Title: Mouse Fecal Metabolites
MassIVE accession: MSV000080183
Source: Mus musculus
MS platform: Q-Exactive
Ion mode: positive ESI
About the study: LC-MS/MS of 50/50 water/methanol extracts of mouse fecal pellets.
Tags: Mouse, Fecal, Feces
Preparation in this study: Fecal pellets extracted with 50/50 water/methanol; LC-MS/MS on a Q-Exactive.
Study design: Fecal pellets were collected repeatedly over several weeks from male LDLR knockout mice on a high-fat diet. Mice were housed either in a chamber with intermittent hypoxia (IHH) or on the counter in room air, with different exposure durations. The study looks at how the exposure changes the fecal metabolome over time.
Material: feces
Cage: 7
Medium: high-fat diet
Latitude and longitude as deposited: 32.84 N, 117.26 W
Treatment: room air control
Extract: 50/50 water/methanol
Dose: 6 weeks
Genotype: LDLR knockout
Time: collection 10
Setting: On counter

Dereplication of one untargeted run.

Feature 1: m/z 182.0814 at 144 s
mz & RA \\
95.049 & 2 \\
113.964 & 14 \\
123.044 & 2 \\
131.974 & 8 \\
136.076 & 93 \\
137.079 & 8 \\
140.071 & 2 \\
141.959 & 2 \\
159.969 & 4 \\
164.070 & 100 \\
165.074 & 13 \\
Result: Likely formula C9H11NO3 ([M+H]+, ion C9H12NO3+).
Annotated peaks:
  164.070 C9H10NO2+ (H2O lost)
  136.076 C8H10NO+ (CH2O2 lost)

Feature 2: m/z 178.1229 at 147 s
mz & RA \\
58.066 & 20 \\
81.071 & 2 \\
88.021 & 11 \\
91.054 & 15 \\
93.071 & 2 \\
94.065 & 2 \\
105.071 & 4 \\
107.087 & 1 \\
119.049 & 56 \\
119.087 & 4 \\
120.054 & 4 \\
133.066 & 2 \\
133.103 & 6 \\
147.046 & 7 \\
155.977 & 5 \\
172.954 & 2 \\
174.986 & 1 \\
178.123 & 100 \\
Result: Ion formula C11H16NO+; adduct and structure open.
Possible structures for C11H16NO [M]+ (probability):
  (3-formylphenyl)methyl-trimethylazanium, C[N+](C)(C)Cc1cccc(C=O)c1 0.27
  (2-formylphenyl)methyl-trimethylazanium, C[N+](C)(C)Cc1ccccc1C=O 0.27
  trimethyl(phenacyl)azanium, C[N+](C)(C)CC(=O)c1ccccc1 0.16
  (4-formylphenyl)methyl-trimethylazanium, C[N+](C)(C)Cc1ccc(C=O)cc1 0.04
  other 0.26
Annotated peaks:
  178.123 precursor
  119.049 C8H7O+ (C3H9N lost)
  105.071 C8H9+ (C3H7NO lost)
  94.065 C6H8N+ (C5H8O lost)
  91.054 C7H7+ (C4H9NO lost)
  58.066 C3H8N+

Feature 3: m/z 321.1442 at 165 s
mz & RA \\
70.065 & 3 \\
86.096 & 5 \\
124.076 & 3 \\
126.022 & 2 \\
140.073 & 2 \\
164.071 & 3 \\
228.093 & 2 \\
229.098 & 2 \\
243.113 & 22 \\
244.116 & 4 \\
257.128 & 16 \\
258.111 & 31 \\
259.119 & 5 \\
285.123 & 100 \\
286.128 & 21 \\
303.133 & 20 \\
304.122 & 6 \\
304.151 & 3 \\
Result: Likely formula C16H20N2O5 ([M+H]+, ion C16H21N2O5+).
Annotated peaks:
  303.133 C16H19N2O4+ (H2O lost)
  285.123 C16H17N2O3+ (2 H2O lost)
  258.111 C15H16NO3+ (CH5NO2 lost)
  257.128 C15H17N2O2+ (CH2O2 + H2O lost)
  243.113 C14H15N2O2+ (C2H6O3 lost)
  86.096 C5H12N+

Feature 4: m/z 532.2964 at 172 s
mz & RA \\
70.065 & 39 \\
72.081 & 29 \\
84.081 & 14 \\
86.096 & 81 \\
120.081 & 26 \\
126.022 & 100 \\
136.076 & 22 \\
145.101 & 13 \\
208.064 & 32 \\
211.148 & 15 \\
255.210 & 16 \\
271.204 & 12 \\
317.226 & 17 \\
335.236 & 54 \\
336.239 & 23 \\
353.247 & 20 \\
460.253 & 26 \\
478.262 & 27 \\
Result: Likely formula C26H45NO8S ([M+H]+, ion C26H46NO8S+). Class: Steroids and steroid derivatives.
Possible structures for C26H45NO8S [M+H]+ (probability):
  CC(CCC(=O)NCCS(=O)(=O)O)C1CCC2(O)C3C(O)CC4CC(O)CC(O)C4(C)C3CCC12C 0.04
  CC(CCC(=O)NCCS(=O)(=O)O)C1CCC2C3C(O)C(O)C4CC(O)CCC4(C)C3CC(O)C12C (in silico) 0.03
  CC(CCC(=O)NCCS(=O)(=O)O)C1C(O)CC2C3C(O)C(O)C4CC(O)CCC4(C)C3CCC21C (in silico) 0.03
  other 0.90
Annotated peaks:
  478.262 C26H40NO5S+ (3 H2O lost)
  460.253 C26H38NO4S+ (H8O4 lost)
  353.247 C24H33O2+
  335.236 C24H31O+
  317.226 C24H29+
  271.204 C19H27O+
  255.210 C19H27+
  211.148 C16H19+
  208.064 C7H14NO4S+
  145.101 C11H13+
  136.076 C8H10NO+
  126.022 C2H8NO3S+
  120.081 C8H10N+
  86.096 C5H12N+
  84.081 C5H10N+
  72.081 C4H10N+
  70.065 C4H8N+

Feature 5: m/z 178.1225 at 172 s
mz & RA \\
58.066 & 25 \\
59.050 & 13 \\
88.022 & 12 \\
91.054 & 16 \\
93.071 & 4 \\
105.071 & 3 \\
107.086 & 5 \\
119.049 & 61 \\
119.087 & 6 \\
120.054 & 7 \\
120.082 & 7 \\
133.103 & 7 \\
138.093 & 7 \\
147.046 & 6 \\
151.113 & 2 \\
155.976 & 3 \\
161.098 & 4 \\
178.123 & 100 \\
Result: Ion formula C11H16NO+; adduct and structure open.
Possible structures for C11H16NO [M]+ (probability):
  (2-formylphenyl)methyl-trimethylazanium, C[N+](C)(C)Cc1ccccc1C=O 0.16
  trimethyl(phenacyl)azanium, C[N+](C)(C)CC(=O)c1ccccc1 0.09
  (3-formylphenyl)methyl-trimethylazanium, C[N+](C)(C)Cc1cccc(C=O)c1 0.06
  other 0.69
Annotated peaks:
  178.123 precursor
  119.049 C8H7O+ (C3H9N lost)
  107.086 C8H11+ (C3H5NO lost)
  105.071 C8H9+ (C3H7NO lost)
  93.071 C7H9+ (C4H7NO lost)
  91.054 C7H7+ (C4H9NO lost)
  59.050 C3H7O+
  58.066 C3H8N+

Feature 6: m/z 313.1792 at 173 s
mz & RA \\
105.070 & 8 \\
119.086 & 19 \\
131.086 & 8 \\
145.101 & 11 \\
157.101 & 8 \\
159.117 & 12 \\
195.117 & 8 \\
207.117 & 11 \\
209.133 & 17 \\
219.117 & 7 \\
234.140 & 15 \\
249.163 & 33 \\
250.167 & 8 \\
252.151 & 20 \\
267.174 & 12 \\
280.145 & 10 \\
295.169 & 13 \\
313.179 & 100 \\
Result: Ion formula C20H25O3+; adduct and structure open.
Annotated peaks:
  313.179 precursor
  295.169 C20H23O2+ (H2O lost)
  280.145 C19H20O2+•
  267.174 C19H23O+ (CH2O2 lost)
  252.151 C18H20O+•
  249.163 C19H21+ (CH2O2 + H2O lost)
  234.140 C18H18+•
  219.117 C17H15+ (C3H10O3 lost)
  209.133 C16H17+
  207.117 C16H15+
  195.117 C15H15+
  159.117 C12H15+
  157.101 C12H13+
  145.101 C11H13+
  131.086 C10H11+
  119.086 C9H11+
  105.070 C8H9+

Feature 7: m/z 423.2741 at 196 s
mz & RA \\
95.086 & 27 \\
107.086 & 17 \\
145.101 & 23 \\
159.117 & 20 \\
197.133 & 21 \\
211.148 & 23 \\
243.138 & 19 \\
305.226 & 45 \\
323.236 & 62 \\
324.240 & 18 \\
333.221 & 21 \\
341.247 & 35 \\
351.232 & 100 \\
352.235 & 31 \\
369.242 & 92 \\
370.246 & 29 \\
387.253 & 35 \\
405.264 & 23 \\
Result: Ion formula C24H39O6+; adduct and structure open. Class: Steroids and steroid derivatives.
Annotated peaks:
  405.264 C24H37O5+ (H2O lost)
  387.253 C24H35O4+ (2 H2O lost)
  369.242 C24H33O3+ (3 H2O lost)
  351.232 C24H31O2+ (H8O4 lost)
  341.247 C23H33O2+ (CH6O4 lost)
  333.221 C24H29O+ (H10O5 lost)
  323.236 C23H31O+
  305.226 C23H29+
  211.148 C16H19+
  197.133 C15H17+
  159.117 C12H15+
  145.101 C11H13+
  107.086 C8H11+
  95.086 C7H11+

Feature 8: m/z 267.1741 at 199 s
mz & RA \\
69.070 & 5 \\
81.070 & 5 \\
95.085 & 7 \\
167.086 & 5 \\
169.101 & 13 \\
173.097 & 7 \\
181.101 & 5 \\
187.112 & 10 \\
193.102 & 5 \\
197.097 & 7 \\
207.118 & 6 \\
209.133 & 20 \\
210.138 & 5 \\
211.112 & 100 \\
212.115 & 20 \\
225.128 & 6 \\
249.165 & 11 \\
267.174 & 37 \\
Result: Ion formula C19H23O+; adduct and structure open.
Annotated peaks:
  267.174 precursor
  249.165 C19H21+ (H2O lost)
  225.128 C16H17O+ (C3H6 lost)
  211.112 C15H15O+ (C4H8 lost)
  209.133 C16H17+ (C3H6O lost)
  207.118 C16H15+ (C3H8O lost)
  197.097 C14H13O+ (C5H10 lost)
  193.102 C15H13+ (C4H10O lost)
  187.112 C13H15O+ (C6H8 lost)
  181.101 C14H13+ (C5H10O lost)
  173.097 C12H13O+ (C7H10 lost)
  169.101 C13H13+ (C6H10O lost)
  167.086 C13H11+
  95.085 C7H11+
  81.070 C6H9+
  69.070 C5H9+

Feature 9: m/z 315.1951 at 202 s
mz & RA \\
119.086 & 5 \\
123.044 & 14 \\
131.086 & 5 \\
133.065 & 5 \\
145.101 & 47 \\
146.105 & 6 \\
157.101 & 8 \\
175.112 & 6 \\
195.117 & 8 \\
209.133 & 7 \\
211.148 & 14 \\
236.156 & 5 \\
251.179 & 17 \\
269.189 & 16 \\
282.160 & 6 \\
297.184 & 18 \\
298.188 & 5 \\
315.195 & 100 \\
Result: Ion formula C20H27O3+; adduct and structure open. Class: Prenol lipids.
Annotated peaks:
  315.195 precursor
  297.184 C20H25O2+ (H2O lost)
  282.160 C19H22O2+•
  269.189 C19H25O+ (CH2O2 lost)
  251.179 C19H23+ (CH2O2 + H2O lost)
  236.156 C18H20+•
  211.148 C16H19+
  209.133 C16H17+
  195.117 C15H15+
  175.112 C12H15O+
  157.101 C12H13+
  145.101 C11H13+
  133.065 C9H9O+
  131.086 C10H11+
  123.044 C7H7O2+
  119.086 C9H11+

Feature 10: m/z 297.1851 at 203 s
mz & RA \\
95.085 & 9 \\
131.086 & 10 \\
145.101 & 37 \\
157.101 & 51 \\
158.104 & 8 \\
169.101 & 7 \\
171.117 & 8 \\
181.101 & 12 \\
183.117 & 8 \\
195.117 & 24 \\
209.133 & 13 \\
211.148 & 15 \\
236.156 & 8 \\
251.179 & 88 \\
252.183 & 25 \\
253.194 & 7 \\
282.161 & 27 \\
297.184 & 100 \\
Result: Ion formula C20H25O2+; adduct and structure open.
Annotated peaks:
  297.184 precursor
  282.161 C19H22O2+•
  253.194 C19H25+ (CO2 lost)
  251.179 C19H23+ (CH2O2 lost)
  211.148 C16H19+ (C4H6O2 lost)
  209.133 C16H17+ (C4H8O2 lost)
  195.117 C15H15+
  183.117 C14H15+
  181.101 C14H13+
  171.117 C13H15+
  169.101 C13H13+
  157.101 C12H13+
  145.101 C11H13+
  131.086 C10H11+
  95.085 C7H11+

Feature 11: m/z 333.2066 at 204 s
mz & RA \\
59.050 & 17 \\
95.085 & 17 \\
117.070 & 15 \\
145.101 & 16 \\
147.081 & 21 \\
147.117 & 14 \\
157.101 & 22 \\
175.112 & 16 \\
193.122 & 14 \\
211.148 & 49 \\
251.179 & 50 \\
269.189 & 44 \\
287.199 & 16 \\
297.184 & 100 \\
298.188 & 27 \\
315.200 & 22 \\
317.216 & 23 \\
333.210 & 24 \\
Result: Likely formula C20H28O4 ([M+H]+, ion C20H29O4+).
Possible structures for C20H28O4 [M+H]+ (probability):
  CC(C)(O)c1ccc2c(c1)C(O)CC1C(C)(C(=O)O)CCCC21C 0.19
  other 0.81
Annotated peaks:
  333.210 precursor
  297.184 C20H25O2+ (2 H2O lost)
  287.199 C19H27O2+ (CH2O2 lost)
  269.189 C19H25O+ (CH2O2 + H2O lost)
  251.179 C19H23+ (CH6O4 lost)
  211.148 C16H19+
  193.122 C12H17O2+
  175.112 C12H15O+
  157.101 C12H13+
  147.117 C11H15+
  147.081 C10H11O+
  145.101 C11H13+
  117.070 C9H9+
  95.085 C7H11+
  59.050 C3H7O+

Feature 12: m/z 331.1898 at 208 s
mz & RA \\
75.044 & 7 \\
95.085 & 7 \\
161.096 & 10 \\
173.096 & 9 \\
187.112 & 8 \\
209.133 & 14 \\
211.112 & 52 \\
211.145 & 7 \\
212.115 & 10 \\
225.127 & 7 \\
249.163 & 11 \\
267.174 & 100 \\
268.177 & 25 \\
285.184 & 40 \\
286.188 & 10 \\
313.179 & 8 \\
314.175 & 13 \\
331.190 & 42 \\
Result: Ion formula C20H27O4+; adduct and structure open. Class: Prenol lipids.
Annotated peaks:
  331.190 precursor
  313.179 C20H25O3+ (H2O lost)
  285.184 C19H25O2+ (CH2O2 lost)
  267.174 C19H23O+ (CH2O2 + H2O lost)
  249.163 C19H21+ (CH6O4 lost)
  225.127 C16H17O+
  211.112 C15H15O+
  209.133 C16H17+
  187.112 C13H15O+
  173.096 C12H13O+
  161.096 C11H13O+
  95.085 C7H11+
  75.044 C3H7O2+

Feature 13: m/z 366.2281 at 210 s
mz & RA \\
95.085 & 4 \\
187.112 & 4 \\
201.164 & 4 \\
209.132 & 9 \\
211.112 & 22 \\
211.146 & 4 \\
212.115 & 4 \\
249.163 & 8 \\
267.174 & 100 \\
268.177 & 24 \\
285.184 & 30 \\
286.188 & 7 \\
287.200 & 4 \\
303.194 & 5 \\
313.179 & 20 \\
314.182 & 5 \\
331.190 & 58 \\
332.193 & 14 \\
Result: Likely formula C20H28O5 ([M+NH4]+, ion C20H32NO5+). Class: Prenol lipids.
Annotated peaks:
  331.190 C20H27O4+ (H2O + NH3 lost)
  313.179 C20H25O3+ (2 H2O + NH3 lost)
  303.194 C19H27O3+ (CH5NO2 lost)
  285.184 C19H25O2+ (CH7NO3 lost)
  267.174 C19H23O+ (CH9NO4 lost)
  249.163 C19H21+
  201.164 C15H21+
  187.112 C13H15O+
  95.085 C7H11+

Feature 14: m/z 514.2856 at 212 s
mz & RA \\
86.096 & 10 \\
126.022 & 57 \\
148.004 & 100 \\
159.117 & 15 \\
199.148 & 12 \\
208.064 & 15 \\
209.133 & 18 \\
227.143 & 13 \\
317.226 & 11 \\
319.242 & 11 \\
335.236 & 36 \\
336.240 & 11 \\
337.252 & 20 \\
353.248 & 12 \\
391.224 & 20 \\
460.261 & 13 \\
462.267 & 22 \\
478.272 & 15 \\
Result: Ion formula C26H44NO7S+; adduct and structure open. This ion alone may not settle the call.
Annotated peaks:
  353.248 C24H33O2+
  337.252 C24H33O+
  335.236 C24H31O+
  319.242 C24H31+
  317.226 C24H29+
  227.143 C16H19O+
  209.133 C16H17+
  208.064 C7H14NO4S+
  199.148 C15H19+
  159.117 C12H15+
  126.022 C2H8NO3S+
  86.096 C5H12N+

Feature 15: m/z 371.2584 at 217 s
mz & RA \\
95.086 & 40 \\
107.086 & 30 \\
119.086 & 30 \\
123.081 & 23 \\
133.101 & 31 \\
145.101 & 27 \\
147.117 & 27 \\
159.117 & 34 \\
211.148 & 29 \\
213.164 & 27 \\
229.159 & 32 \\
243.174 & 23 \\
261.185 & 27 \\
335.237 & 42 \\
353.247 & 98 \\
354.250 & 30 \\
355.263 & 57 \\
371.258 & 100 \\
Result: Ion formula C24H35O3+; adduct and structure open. Class: Steroids and steroid derivatives. May be an in-source fragment.
Annotated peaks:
  371.258 precursor
  353.247 C24H33O2+ (H2O lost)
  335.237 C24H31O+ (2 H2O lost)
  261.185 C17H25O2+
  243.174 C17H23O+
  229.159 C16H21O+
  213.164 C16H21+
  211.148 C16H19+
  159.117 C12H15+
  147.117 C11H15+
  145.101 C11H13+
  133.101 C10H13+
  123.081 C8H11O+
  119.086 C9H11+
  107.086 C8H11+
  95.086 C7H11+

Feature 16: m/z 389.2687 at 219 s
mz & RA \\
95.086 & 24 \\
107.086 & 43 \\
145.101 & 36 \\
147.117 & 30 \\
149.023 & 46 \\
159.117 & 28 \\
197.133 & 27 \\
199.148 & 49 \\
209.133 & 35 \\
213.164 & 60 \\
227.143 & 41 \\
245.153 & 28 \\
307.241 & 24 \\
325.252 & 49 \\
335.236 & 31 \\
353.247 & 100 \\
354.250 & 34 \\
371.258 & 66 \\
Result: Ion formula C24H37O4+; adduct and structure open. Class: Steroids and steroid derivatives.
Annotated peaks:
  371.258 C24H35O3+ (H2O lost)
  353.247 C24H33O2+ (2 H2O lost)
  335.236 C24H31O+ (3 H2O lost)
  325.252 C23H33O+ (CH2O2 + H2O lost)
  307.241 C23H31+ (CH6O4 lost)
  245.153 C16H21O2+
  227.143 C16H19O+
  213.164 C16H21+
  209.133 C16H17+
  199.148 C15H19+
  197.133 C15H17+
  159.117 C12H15+
  149.023 C8H5O3+
  147.117 C11H15+
  145.101 C11H13+
  107.086 C8H11+
  95.086 C7H11+

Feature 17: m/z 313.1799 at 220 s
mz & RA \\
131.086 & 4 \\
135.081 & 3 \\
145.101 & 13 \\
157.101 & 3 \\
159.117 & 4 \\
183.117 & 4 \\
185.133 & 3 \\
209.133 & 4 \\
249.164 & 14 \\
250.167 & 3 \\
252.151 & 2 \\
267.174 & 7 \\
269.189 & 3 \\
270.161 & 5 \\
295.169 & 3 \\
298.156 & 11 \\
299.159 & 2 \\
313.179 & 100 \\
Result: Ion formula C20H25O3+; adduct and structure open.
Annotated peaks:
  313.179 precursor
  298.156 C19H22O3+•
  295.169 C20H23O2+ (H2O lost)
  270.161 C18H22O2+•
  269.189 C19H25O+ (CO2 lost)
  267.174 C19H23O+ (CH2O2 lost)
  252.151 C18H20O+•
  249.164 C19H21+ (CH2O2 + H2O lost)
  209.133 C16H17+
  185.133 C14H17+
  183.117 C14H15+
  159.117 C12H15+
  157.101 C12H13+
  145.101 C11H13+
  135.081 C9H11O+
  131.086 C10H11+

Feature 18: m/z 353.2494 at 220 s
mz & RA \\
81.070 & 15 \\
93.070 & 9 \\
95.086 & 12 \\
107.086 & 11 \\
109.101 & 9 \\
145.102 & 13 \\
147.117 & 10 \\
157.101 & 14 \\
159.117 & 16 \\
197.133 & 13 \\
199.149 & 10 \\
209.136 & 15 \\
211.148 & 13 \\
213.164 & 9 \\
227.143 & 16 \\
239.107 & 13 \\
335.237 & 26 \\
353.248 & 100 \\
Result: Ion formula C24H33O2+; adduct and structure open. Class: Steroids and steroid derivatives. May be an in-source fragment.
Annotated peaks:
  353.248 precursor
  335.237 C24H31O+ (H2O lost)
  239.107 C16H15O2+
  227.143 C16H19O+
  213.164 C16H21+
  211.148 C16H19+
  199.149 C15H19+
  197.133 C15H17+
  159.117 C12H15+
  157.101 C12H13+
  147.117 C11H15+
  145.102 C11H13+
  109.101 C8H13+
  107.086 C8H11+
  95.086 C7H11+
  93.070 C7H9+
  81.070 C6H9+

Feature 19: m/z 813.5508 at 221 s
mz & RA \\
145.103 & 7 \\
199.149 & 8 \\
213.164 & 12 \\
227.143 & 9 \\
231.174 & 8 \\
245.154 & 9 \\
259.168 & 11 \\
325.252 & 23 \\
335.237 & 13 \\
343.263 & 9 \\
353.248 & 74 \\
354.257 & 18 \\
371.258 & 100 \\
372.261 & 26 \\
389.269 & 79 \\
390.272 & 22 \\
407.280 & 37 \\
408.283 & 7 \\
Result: Ion formula C48H77O10+; adduct and structure open. Class: Steroids and steroid derivatives.
Annotated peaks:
  407.280 C24H39O5+
  389.269 C24H37O4+
  371.258 C24H35O3+
  354.257 C24H34O2+•
  353.248 C24H33O2+
  343.263 C23H35O2+
  335.237 C24H31O+
  325.252 C23H33O+
  259.168 C17H23O2+
  245.154 C16H21O2+
  231.174 C16H23O+
  227.143 C16H19O+
  213.164 C16H21+
  199.149 C15H19+

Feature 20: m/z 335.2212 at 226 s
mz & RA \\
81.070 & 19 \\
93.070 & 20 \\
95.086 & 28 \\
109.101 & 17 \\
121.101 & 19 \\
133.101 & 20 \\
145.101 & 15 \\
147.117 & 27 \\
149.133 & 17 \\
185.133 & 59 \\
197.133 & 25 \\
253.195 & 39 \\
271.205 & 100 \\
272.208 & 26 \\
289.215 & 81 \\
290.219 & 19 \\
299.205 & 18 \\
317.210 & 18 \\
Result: Likely formula C20H30O4 ([M+H]+, ion C20H31O4+).
Possible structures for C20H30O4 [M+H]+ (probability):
  Agathic acid, C=C1CCC2C(C)(C(=O)O)CCCC2(C)C1CCC(C)=CC(=O)O 0.17
  C=CC1(C)CC(O)C2(CCC3C(C)(C(=O)O)CCCC3(C)C2=O)C1 0.11
  CC1(C(=O)O)CCCC2(C)C3CCC4CC3(CCC12)CC4C(=O)O 0.07
  other 0.65
Annotated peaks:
  317.210 C20H29O3+ (H2O lost)
  289.215 C19H29O2+ (CH2O2 lost)
  271.205 C19H27O+ (CH2O2 + H2O lost)
  253.195 C19H25+ (CH6O4 lost)
  185.133 C14H17+
  149.133 C11H17+
  147.117 C11H15+
  145.101 C11H13+
  133.101 C10H13+
  121.101 C9H13+
  109.101 C8H13+
  95.086 C7H11+
  93.070 C7H9+
  81.070 C6H9+

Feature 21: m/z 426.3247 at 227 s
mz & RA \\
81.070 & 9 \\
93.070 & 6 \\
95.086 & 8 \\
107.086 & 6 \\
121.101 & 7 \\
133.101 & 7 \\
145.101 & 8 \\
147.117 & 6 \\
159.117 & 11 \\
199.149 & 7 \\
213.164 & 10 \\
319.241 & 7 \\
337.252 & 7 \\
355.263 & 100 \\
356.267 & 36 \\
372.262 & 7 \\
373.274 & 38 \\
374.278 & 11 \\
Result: cholic acid, CC(CCC(=O)O)C1CCC2C3C(O)CC4CC(O)CCC4(C)C3CC(O)C12C or a close isomer (C24H40O5, [M+NH4]+). Class: Steroids and steroid derivatives.
Possible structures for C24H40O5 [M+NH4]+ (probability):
  cholic acid, CC(CCC(=O)O)C1CCC2C3C(O)CC4CC(O)CCC4(C)C3CC(O)C12C 0.45
  Muricholic acid, CC(CCC(=O)O)C1CCC2C3C(O)C(O)C4CC(O)CCC4(C)C3CCC12C 0.10
  CC(CCC(=O)O)C1C(O)CC2C3C(O)CC4CCCCC4(C)C3CC(O)C21C 0.07
  CC(CCC(=O)O)C1CC(O)C2C3CCC4CC(O)CCC4(C)C3C(O)CC12C 0.05
  1,3,12-Trihydroxycholan-24-oic acid, CC(CCC(=O)O)C1CCC2C3CCC4CC(O)CC(O)C4(C)C3CC(O)C12C 0.04
  other 0.29
Annotated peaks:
  373.274 C24H37O3+ (2 H2O + NH3 lost)
  355.263 C24H35O2+ (H9NO3 lost)
  337.252 C24H33O+ (H11NO4 lost)
  213.164 C16H21+
  199.149 C15H19+
  159.117 C12H15+
  147.117 C11H15+
  145.101 C11H13+
  133.101 C10H13+
  121.101 C9H13+
  107.086 C8H11+
  95.086 C7H11+
  93.070 C7H9+
  81.070 C6H9+

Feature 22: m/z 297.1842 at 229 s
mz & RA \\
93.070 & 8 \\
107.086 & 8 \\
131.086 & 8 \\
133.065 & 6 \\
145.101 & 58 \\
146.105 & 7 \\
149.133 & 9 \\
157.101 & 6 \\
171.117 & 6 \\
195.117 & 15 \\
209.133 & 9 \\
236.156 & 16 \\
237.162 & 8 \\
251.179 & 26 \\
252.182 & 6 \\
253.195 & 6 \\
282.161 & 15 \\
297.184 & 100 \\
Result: Ion formula C20H25O2+; adduct and structure open. Class: Prenol lipids.
Annotated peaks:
  297.184 precursor
  282.161 C19H22O2+•
  253.195 C19H25+ (CO2 lost)
  251.179 C19H23+ (CH2O2 lost)
  236.156 C18H20+•
  209.133 C16H17+ (C4H8O2 lost)
  195.117 C15H15+
  171.117 C13H15+
  157.101 C12H13+
  149.133 C11H17+
  145.101 C11H13+
  133.065 C9H9O+
  131.086 C10H11+
  107.086 C8H11+
  93.070 C7H9+

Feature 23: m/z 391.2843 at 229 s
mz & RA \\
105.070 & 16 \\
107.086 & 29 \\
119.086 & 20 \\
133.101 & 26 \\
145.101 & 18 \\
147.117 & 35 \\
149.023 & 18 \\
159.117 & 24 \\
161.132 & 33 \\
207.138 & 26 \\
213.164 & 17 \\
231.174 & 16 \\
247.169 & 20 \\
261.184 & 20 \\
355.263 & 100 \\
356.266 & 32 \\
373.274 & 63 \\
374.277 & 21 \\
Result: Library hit: cholic acid; C24H40O5; [M+H-H2O]+; CC(CCC(=O)O)C1CCC2C3C(O)CC4CC(O)CCC4(C)C3CC(O)C12C. Regioisomers cannot be ruled out by MS2. Belongs to Lipids and lipid-like molecules > Steroids and steroid derivatives.
Annotated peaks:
  373.274 C24H37O3+ (H2O lost)
  355.263 C24H35O2+ (2 H2O lost)
  261.184 C17H25O2+
  247.169 C16H23O2+
  231.174 C16H23O+
  213.164 C16H21+
  207.138 C13H19O2+
  161.132 C12H17+
  159.117 C12H15+
  147.117 C11H15+
  145.101 C11H13+
  133.101 C10H13+
  119.086 C9H11+
  107.086 C8H11+
  105.070 C8H9+

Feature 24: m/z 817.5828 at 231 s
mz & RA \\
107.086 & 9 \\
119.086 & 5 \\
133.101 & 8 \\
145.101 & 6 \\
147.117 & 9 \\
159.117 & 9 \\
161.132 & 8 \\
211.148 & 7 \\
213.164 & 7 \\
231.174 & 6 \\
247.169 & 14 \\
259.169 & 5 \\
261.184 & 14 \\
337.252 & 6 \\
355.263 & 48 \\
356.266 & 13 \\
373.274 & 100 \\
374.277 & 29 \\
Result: Ion formula C48H81O10+; adduct and structure open. Class: Steroids and steroid derivatives.
Possible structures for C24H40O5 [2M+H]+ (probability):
  cholic acid, CC(CCC(=O)O)C1CCC2C3C(O)CC4CC(O)CCC4(C)C3CC(O)C12C 0.30
  other 0.70
Annotated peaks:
  373.274 C24H37O3+
  355.263 C24H35O2+
  337.252 C24H33O+
  261.184 C17H25O2+
  259.169 C17H23O2+
  247.169 C16H23O2+
  231.174 C16H23O+
  213.164 C16H21+
  211.148 C16H19+
  161.132 C12H17+
  159.117 C12H15+
  147.117 C11H15+
  145.101 C11H13+
  133.101 C10H13+
  119.086 C9H11+
  107.086 C8H11+

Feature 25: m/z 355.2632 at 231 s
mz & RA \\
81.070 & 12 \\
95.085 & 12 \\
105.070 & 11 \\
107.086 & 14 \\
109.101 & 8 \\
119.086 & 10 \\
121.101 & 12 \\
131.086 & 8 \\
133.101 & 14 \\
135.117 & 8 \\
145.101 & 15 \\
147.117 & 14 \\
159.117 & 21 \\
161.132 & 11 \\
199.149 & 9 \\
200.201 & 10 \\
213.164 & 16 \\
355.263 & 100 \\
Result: Ion formula C24H35O2+; adduct and structure open. Class: Steroids and steroid derivatives. May be an in-source fragment.
Annotated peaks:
  355.263 precursor
  213.164 C16H21+
  199.149 C15H19+
  161.132 C12H17+
  159.117 C12H15+
  147.117 C11H15+
  145.101 C11H13+
  135.117 C10H15+
  133.101 C10H13+
  131.086 C10H11+
  121.101 C9H13+
  119.086 C9H11+
  109.101 C8H13+
  107.086 C8H11+
  105.070 C8H9+
  95.085 C7H11+
  81.070 C6H9+

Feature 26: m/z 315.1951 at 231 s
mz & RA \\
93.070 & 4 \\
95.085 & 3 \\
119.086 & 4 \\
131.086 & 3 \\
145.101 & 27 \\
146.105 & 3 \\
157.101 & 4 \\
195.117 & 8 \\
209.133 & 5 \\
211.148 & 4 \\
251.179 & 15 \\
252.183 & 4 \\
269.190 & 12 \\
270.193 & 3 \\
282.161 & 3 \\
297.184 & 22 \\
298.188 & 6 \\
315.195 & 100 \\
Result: Ion formula C20H27O3+; adduct and structure open. Class: Prenol lipids.
Annotated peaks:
  315.195 precursor
  297.184 C20H25O2+ (H2O lost)
  282.161 C19H22O2+•
  269.190 C19H25O+ (CH2O2 lost)
  251.179 C19H23+ (CH2O2 + H2O lost)
  211.148 C16H19+
  209.133 C16H17+
  195.117 C15H15+
  157.101 C12H13+
  145.101 C11H13+
  131.086 C10H11+
  119.086 C9H11+
  95.085 C7H11+
  93.070 C7H9+

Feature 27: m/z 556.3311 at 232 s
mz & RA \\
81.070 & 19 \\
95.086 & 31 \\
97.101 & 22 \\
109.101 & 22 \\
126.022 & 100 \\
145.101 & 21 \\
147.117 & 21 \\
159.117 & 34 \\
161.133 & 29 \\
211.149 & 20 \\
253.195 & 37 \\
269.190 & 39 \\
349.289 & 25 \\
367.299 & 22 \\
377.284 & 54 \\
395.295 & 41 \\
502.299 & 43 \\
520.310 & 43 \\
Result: Likely formula C29H49NO7S ([M+H]+, ion C29H50NO7S+). Class: Steroids and steroid derivatives.
Annotated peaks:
  520.310 C29H46NO5S+ (2 H2O lost)
  502.299 C29H44NO4S+ (3 H2O lost)
  395.295 C27H39O2+
  377.284 C27H37O+
  367.299 C26H39O+
  349.289 C26H37+
  269.190 C19H25O+
  253.195 C19H25+
  211.149 C16H19+
  161.133 C12H17+
  159.117 C12H15+
  147.117 C11H15+
  145.101 C11H13+
  126.022 C2H8NO3S+
  109.101 C8H13+
  97.101 C7H13+
  95.086 C7H11+
  81.070 C6H9+

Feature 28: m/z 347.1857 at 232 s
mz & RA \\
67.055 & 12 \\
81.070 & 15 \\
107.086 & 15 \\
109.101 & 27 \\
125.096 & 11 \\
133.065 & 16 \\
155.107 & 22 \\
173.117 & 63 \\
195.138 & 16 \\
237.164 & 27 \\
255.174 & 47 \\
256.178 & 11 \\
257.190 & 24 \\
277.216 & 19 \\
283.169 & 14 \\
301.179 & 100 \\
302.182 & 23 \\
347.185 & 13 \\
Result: Likely formula C20H26O5 ([M+H]+, ion C20H27O5+).
Annotated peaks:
  347.185 precursor
  301.179 C19H25O3+ (CH2O2 lost)
  283.169 C19H23O2+ (CH2O2 + H2O lost)
  257.190 C18H25O+ (C2H2O4 lost)
  255.174 C18H23O+ (C2H4O4 lost)
  237.164 C18H21+
  195.138 C12H19O2+
  173.117 C9H17O3+
  155.107 C9H15O2+
  133.065 C9H9O+
  125.096 C8H13O+
  109.101 C8H13+
  107.086 C8H11+
  81.070 C6H9+
  67.055 C5H7+

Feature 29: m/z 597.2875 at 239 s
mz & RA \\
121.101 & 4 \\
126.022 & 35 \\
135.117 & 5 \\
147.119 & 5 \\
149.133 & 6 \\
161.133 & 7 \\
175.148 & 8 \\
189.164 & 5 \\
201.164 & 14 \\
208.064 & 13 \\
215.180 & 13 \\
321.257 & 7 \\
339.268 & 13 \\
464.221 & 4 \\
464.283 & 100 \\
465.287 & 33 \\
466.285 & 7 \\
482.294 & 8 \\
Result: Taurochenodeoxycholic acid 3-sulfate, CC(CCC(=O)NCCS(=O)(=O)O)C1CCC2C3C(O)CC4CC(OS(=O)(=O)O)CCC4(C)C3CCC12C or a close isomer (C26H45NO9S2, [M+NH4]+). Class: Steroids and steroid derivatives.
Possible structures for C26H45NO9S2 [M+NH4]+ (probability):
  Taurochenodeoxycholic acid 3-sulfate, CC(CCC(=O)NCCS(=O)(=O)O)C1CCC2C3C(O)CC4CC(OS(=O)(=O)O)CCC4(C)C3CCC12C 0.38
  Taurochenodeoxycholic acid 7-sulfate, CC(CCC(=O)NCCS(=O)(=O)O)C1CCC2C3C(OS(=O)(=O)O)CC4CC(O)CCC4(C)C3CCC12C 0.12
  taurodeoxycholic acid 3-sulfate, CC(CCC(=O)NCCS(=O)(=O)O)C1CCC2C3CCC4CC(OS(=O)(=O)O)CCC4(C)C3CC(O)C12C 0.09
  other 0.41
Annotated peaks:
  466.285 C22H44NO7S+
  464.283 C22H42NO9+
  339.268 C24H35O+
  215.180 C16H23+
  208.064 C7H14NO4S+
  201.164 C15H21+
  189.164 C14H21+
  175.148 C13H19+
  161.133 C12H17+
  149.133 C11H17+
  135.117 C10H15+
  126.022 C2H8NO3S+
